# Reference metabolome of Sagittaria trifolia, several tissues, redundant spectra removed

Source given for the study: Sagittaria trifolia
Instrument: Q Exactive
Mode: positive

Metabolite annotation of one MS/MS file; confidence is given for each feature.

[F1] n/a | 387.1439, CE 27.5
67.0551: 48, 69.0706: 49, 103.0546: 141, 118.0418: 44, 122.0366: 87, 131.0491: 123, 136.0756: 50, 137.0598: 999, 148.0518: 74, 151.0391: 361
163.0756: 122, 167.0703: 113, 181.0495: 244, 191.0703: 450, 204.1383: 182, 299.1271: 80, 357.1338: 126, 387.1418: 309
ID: Ion formula C21H23O7+; adduct and structure open. Confidence 1.00.
Fragment ions: 67.0551 C5H7+; 69.0706 C5H9+; 103.0546 C8H7+; 131.0491 C9H7O+; 137.0598 C8H9O2+; 151.0391 C8H7O3+; 163.0756 C10H11O2+; 167.0703 C9H11O3+; 181.0495 C9H9O4+; 191.0703 C11H11O3+; 357.1338 C20H21O6+; 387.1418 C21H23O7+ precursor

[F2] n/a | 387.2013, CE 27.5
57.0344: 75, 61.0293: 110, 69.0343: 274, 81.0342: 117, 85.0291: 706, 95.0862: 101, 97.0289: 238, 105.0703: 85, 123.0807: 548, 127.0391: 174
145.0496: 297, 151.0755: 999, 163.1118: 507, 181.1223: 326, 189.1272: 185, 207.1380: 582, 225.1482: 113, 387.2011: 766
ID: Ion formula C19H31O8+; adduct and structure open. Confidence 0.98.
Fragment ions: 57.0344 C3H5O+; 61.0293 C2H5O2+; 69.0343 C4H5O+; 81.0342 C5H5O+; 85.0291 C4H5O2+; 95.0862 C7H11+; 97.0289 C5H5O2+; 105.0703 C8H9+; 123.0807 C8H11O+; 127.0391 C6H7O3+; 145.0496 C6H9O4+; 151.0755 C9H11O2+; 163.1118 C11H15O+; 181.1223 C11H17O2+; 189.1272 C13H17O+; 207.1380 C13H19O2+; 225.1482 C13H21O3+; 387.2011 C19H31O8+ precursor

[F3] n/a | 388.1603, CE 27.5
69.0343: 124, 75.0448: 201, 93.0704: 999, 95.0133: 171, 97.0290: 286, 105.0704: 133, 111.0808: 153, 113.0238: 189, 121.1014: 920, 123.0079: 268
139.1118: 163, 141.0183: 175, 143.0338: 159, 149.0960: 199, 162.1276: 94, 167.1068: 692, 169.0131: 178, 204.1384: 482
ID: Ion formula C17H26NO9+; adduct and structure open. Confidence 0.98.
Fragment ions: 69.0343 C4H5O+; 75.0448 C3H7O2+; 93.0704 C7H9+; 95.0133 C5H3O2+; 97.0290 C5H5O2+; 105.0704 C8H9+; 111.0808 C7H11O+; 113.0238 C5H5O3+; 121.1014 C9H13+; 139.1118 C9H15O+; 141.0183 C6H5O4+; 143.0338 C6H7O4+; 149.0960 C10H13O+; 162.1276 C11H16N+; 167.1068 C10H15O2+; 169.0131 C7H5O5+; 204.1384 C13H18NO+

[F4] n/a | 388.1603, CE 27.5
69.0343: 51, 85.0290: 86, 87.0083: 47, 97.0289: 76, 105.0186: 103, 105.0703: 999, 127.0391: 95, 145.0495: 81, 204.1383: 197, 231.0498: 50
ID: C17H26NO9+; most likely C17H22O9 as [M+NH4]+. No structure assigned. Confidence 0.95.
Ranked candidates for C17H22O9 [M+NH4]+: CC(OC1OC(COC(=O)CC(=O)O)C(O)C(O)C1O)c1ccccc1 (in silico), p=0.19; O=C(O)CC(=O)OCC1OC(OCCc2ccccc2)C(O)C(O)C1O (in silico), p=0.03; something else, p=0.78
Fragment ions: 69.0343 C4H5O+; 85.0290 C4H5O2+; 87.0083 C3H3O3+; 97.0289 C5H5O2+; 105.0186 C3H5O4+; 105.0703 C8H9+; 127.0391 C6H7O3+; 145.0495 C6H9O4+; 204.1383 C13H18NO+; 231.0498 C9H11O7+

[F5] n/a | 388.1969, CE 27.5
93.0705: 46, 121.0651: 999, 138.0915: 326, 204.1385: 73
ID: Ion formula probably C18H30NO8+. Confidence 0.53.
Fragment ions: 93.0705 C7H9+; 121.0651 C8H9O+; 138.0915 C8H12NO+; 204.1385 C13H18NO+

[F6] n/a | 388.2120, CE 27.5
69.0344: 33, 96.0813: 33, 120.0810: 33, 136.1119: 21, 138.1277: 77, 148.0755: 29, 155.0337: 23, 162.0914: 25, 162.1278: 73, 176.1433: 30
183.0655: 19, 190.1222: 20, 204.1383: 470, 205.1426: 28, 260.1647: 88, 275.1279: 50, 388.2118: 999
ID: Ion formula C22H30NO5+; adduct and structure open. Confidence 1.00.
Fragment ions: 69.0344 C4H5O+; 96.0813 C6H10N+; 120.0810 C8H10N+; 136.1119 C9H14N+; 138.1277 C9H16N+; 148.0755 C9H10NO+; 155.0337 C7H7O4+; 162.0914 C10H12NO+; 162.1278 C11H16N+; 176.1433 C12H18N+; 183.0655 C9H11O4+; 190.1222 C12H16NO+; 204.1383 C13H18NO+; 260.1647 C16H22NO2+; 275.1279 C16H19O4+; 388.2118 C22H30NO5+ precursor

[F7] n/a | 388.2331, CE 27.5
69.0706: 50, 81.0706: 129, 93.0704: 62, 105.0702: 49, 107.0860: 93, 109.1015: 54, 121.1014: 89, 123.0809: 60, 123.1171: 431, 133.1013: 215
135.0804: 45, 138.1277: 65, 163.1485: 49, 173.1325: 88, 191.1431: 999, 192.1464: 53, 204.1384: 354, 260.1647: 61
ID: Ion formula C19H34NO7+; adduct and structure open. Confidence 0.99.
Fragment ions: 69.0706 C5H9+; 81.0706 C6H9+; 93.0704 C7H9+; 105.0702 C8H9+; 107.0860 C8H11+; 109.1015 C8H13+; 121.1014 C9H13+; 123.0809 C8H11O+; 123.1171 C9H15+; 133.1013 C10H13+; 135.0804 C9H11O+; 163.1485 C12H19+; 173.1325 C13H17+; 191.1431 C13H19O+; 204.1384 C13H18NO+; 260.1647 C16H22NO2+

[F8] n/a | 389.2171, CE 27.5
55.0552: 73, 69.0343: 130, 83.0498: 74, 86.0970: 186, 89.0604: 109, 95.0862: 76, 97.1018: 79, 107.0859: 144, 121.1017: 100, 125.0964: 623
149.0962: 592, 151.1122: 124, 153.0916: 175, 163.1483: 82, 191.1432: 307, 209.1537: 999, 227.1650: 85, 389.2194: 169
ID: Neutral formula C19H32O8 ([M+H]+); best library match icariside B5, SMILES CC1=CC(=O)CC(C)(C)C1(O)CCC(C)OC1OC(CO)C(O)C(O)C1O. Stereochemistry is not determined. Class: Lipids and lipid-like molecules / Fatty Acyls.
Fragment ions: 55.0552 C4H7+; 69.0343 C4H5O+; 83.0498 C5H7O+; 95.0862 C7H11+; 97.1018 C7H13+; 107.0859 C8H11+; 121.1017 C9H13+; 125.0964 C8H13O+; 149.0962 C10H13O+; 151.1122 C10H15O+; 153.0916 C9H13O2+; 163.1483 C12H19+; 191.1432 C13H19O+; 209.1537 C13H21O2+; 227.1650 C13H23O3+; 389.2194 C19H33O8+ precursor

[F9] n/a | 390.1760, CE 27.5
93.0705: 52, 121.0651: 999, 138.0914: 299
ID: Ion formula probably C17H28NO9+. Confidence 0.74.
Fragment ions: 93.0705 C7H9+; 121.0651 C8H9O+; 138.0914 C8H12NO+

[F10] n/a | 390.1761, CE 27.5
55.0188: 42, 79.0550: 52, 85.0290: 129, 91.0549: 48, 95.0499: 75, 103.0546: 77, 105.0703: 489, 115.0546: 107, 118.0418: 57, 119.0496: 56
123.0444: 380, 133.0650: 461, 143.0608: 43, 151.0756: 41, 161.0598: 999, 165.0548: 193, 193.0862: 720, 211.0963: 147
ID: C17H24O9, seen as [M+NH4]+. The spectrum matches Syringin, COc1cc(C=CCO)cc(OC)c1OC1OC(CO)C(O)C(O)C1O (MSI level 2). A positional isomer or stereoisomer could give the same spectrum. Belongs to Organic oxygen compounds > Organooxygen compounds.
Fragment ions: 55.0188 C3H3O+; 79.0550 C6H7+; 85.0290 C4H5O2+; 91.0549 C7H7+; 95.0499 C6H7O+; 103.0546 C8H7+; 105.0703 C8H9+; 115.0546 C9H7+; 119.0496 C8H7O+; 133.0650 C9H9O+; 151.0756 C9H11O2+; 161.0598 C10H9O2+; 165.0548 C9H9O3+; 193.0862 C11H13O3+; 211.0963 C11H15O4+

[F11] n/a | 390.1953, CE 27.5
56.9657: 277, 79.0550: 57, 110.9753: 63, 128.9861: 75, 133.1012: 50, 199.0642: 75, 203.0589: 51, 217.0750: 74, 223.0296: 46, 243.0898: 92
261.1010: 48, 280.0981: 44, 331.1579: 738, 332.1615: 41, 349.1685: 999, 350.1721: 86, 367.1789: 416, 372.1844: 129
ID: Unassigned.

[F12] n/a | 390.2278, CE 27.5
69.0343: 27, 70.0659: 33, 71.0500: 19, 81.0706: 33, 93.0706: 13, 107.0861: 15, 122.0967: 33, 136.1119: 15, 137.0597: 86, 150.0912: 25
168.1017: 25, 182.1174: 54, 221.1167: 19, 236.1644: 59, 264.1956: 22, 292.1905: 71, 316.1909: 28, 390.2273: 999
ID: Level 3: C22H31NO5 | [M+H]+ | CC1=CC(C2OC3CCCN4C(C5CC(C)C(=O)O5)CCC4C3C2C)OC1=O or isomer.
Fragment ions: 69.0343 C4H5O+; 70.0659 C4H8N+; 71.0500 C4H7O+; 81.0706 C6H9+; 107.0861 C8H11+; 137.0597 C8H9O2+; 168.1017 C9H14NO2+; 182.1174 C10H16NO2+; 221.1167 C13H17O3+; 236.1644 C14H22NO2+; 264.1956 C16H26NO2+; 292.1905 C17H26NO3+; 316.1909 C19H26NO3+; 390.2273 C22H32NO5+ precursor

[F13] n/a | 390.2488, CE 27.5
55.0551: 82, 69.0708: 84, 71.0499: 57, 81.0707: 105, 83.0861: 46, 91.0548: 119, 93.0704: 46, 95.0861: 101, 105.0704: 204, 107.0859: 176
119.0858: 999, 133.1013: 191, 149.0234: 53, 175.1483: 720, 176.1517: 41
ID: C19H36NO7+; most likely C19H32O7 as [M+NH4]+. No structure assigned. Confidence 0.98.
Fragment ions: 55.0551 C4H7+; 69.0708 C5H9+; 71.0499 C4H7O+; 81.0707 C6H9+; 83.0861 C6H11+; 91.0548 C7H7+; 93.0704 C7H9+; 95.0861 C7H11+; 105.0704 C8H9+; 107.0859 C8H11+; 119.0858 C9H11+; 133.1013 C10H13+; 149.0234 C8H5O3+; 175.1483 C13H19+

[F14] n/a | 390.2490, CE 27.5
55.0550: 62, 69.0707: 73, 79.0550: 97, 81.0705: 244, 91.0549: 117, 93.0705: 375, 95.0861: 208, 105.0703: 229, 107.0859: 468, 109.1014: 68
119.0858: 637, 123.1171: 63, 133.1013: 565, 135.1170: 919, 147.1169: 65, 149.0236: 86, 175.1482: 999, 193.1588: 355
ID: C19H36NO7+; most likely C19H32O7 as [M+NH4]+. No structure assigned. Confidence 0.97.
Fragment ions: 55.0550 C4H7+; 69.0707 C5H9+; 79.0550 C6H7+; 81.0705 C6H9+; 91.0549 C7H7+; 93.0705 C7H9+; 95.0861 C7H11+; 105.0703 C8H9+; 107.0859 C8H11+; 109.1014 C8H13+; 119.0858 C9H11+; 123.1171 C9H15+; 133.1013 C10H13+; 135.1170 C10H15+; 147.1169 C11H15+; 149.0236 C8H5O3+; 175.1482 C13H19+; 193.1588 C13H21O+

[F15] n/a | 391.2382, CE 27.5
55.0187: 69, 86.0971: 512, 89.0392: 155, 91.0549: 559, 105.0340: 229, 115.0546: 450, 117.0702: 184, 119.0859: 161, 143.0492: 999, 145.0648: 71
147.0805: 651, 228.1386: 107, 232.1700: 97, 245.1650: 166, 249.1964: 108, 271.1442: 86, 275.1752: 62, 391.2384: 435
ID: C25H31N2O2+; most likely C25H30N2O2 as [M+H]+. No structure assigned. Confidence 0.83.
Ranked candidates for C25H30N2O2 [M+H]+: CCC(CC)(C1=NC(Cc2ccccc2)CO1)C1=NC(Cc2ccccc2)CO1, p=0.21; COc1ccccc1C=CCN1CC(c2ccccc2)C2NC(=O)CCCCC21, p=0.04; something else, p=0.75
Fragment ions: 55.0187 C3H3O+; 86.0971 C5H12N+; 89.0392 C7H5+; 91.0549 C7H7+; 105.0340 C7H5O+; 115.0546 C9H7+; 117.0702 C9H9+; 119.0859 C9H11+; 143.0492 C10H7O+; 145.0648 C10H9O+; 147.0805 C10H11O+; 228.1386 C15H18NO+; 232.1700 C15H22NO+; 245.1650 C15H21N2O+; 249.1964 C15H25N2O+; 271.1442 C16H19N2O2+; 275.1752 C16H23N2O2+; 391.2384 C25H31N2O2+ precursor

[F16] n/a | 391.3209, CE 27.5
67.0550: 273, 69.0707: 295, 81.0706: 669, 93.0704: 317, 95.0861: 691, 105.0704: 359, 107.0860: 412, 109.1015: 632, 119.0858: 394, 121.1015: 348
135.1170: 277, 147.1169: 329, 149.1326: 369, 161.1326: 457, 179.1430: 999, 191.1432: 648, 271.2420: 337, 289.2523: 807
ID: Ion formula C25H43O3+; adduct and structure open. Confidence 0.98.
Ranked candidates for C25H42O3 [M+H]+: [3-(tetrahydro-2H-pyran-2-yloxy)androstan-17-yl]methanol, CC12CCC3C(CCC4CC(OC5CCCCO5)CCC43C)C1CCC2CO, p=0.21; CC(C)=CCCC(=CCCC(C)=CCCC(C)=CCO)COC1CCCCO1, p=0.04; something else, p=0.75
Fragment ions: 67.0550 C5H7+; 69.0707 C5H9+; 81.0706 C6H9+; 93.0704 C7H9+; 95.0861 C7H11+; 105.0704 C8H9+; 107.0860 C8H11+; 109.1015 C8H13+; 119.0858 C9H11+; 121.1015 C9H13+; 135.1170 C10H15+; 147.1169 C11H15+; 149.1326 C11H17+; 161.1326 C12H17+; 179.1430 C12H19O+; 191.1432 C13H19O+; 271.2420 C20H31+; 289.2523 C20H33O+

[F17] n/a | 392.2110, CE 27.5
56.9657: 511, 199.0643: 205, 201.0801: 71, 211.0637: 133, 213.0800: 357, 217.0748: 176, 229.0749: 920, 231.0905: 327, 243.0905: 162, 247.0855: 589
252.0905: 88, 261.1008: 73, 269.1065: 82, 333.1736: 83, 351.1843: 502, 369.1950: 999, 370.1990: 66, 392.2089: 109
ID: No annotation.

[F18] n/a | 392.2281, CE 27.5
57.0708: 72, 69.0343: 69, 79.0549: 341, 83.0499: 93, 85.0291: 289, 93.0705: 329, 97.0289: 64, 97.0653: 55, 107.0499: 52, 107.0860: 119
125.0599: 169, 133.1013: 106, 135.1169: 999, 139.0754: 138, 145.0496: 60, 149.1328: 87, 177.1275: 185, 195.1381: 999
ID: Level 2: 2-[2-[(Z)-pent-2-enyl]-3-[3,4,5-trihydroxy-6-(hydroxymethyl)oxan-2-yl]oxycyclopentyl]acetic acid | C18H30O8 | [M+NH4]+ | CCC=CCC1C(CC(=O)O)CCC1OC1OC(CO)C(O)C(O)C1O Isomers are not excluded. Class: Fatty Acyls.
Fragment ions: 57.0708 C4H9+; 69.0343 C4H5O+; 79.0549 C6H7+; 83.0499 C5H7O+; 85.0291 C4H5O2+; 93.0705 C7H9+; 97.0289 C5H5O2+; 97.0653 C6H9O+; 107.0499 C7H7O+; 107.0860 C8H11+; 125.0599 C7H9O2+; 133.1013 C10H13+; 135.1169 C10H15+; 139.0754 C8H11O2+; 145.0496 C6H9O4+; 149.1328 C11H17+; 177.1275 C12H17O+; 195.1381 C12H19O2+

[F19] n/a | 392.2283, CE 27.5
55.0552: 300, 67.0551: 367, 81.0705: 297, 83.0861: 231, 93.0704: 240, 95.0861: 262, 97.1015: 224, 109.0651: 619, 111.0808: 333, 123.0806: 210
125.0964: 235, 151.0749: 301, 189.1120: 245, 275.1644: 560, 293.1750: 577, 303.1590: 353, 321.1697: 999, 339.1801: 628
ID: C18H34NO8+; most likely C18H30O8 as [M+NH4]+. No structure assigned. Confidence 0.98.
Fragment ions: 55.0552 C4H7+; 67.0551 C5H7+; 81.0705 C6H9+; 83.0861 C6H11+; 93.0704 C7H9+; 95.0861 C7H11+; 97.1015 C7H13+; 109.0651 C7H9O+; 111.0808 C7H11O+; 123.0806 C8H11O+; 125.0964 C8H13O+; 151.0749 C9H11O2+; 189.1120 C9H17O4+; 275.1644 C17H23O3+; 293.1750 C17H25O4+; 303.1590 C18H23O4+; 321.1697 C18H25O5+; 339.1801 C18H27O6+

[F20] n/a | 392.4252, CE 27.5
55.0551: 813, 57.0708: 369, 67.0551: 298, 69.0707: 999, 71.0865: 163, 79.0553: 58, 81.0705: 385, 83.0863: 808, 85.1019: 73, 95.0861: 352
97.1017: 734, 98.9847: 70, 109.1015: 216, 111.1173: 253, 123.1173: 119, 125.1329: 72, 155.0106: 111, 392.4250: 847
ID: Ion formula C27H54N+; adduct and structure open. Class: Organonitrogen compounds. Confidence 0.99.
Fragment ions: 55.0551 C4H7+; 57.0708 C4H9+; 67.0551 C5H7+; 69.0707 C5H9+; 71.0865 C5H11+; 79.0553 C6H7+; 81.0705 C6H9+; 83.0863 C6H11+; 85.1019 C6H13+; 95.0861 C7H11+; 97.1017 C7H13+; 109.1015 C8H13+; 111.1173 C8H15+; 123.1173 C9H15+; 125.1329 C9H17+; 392.4250 C27H54N+ precursor
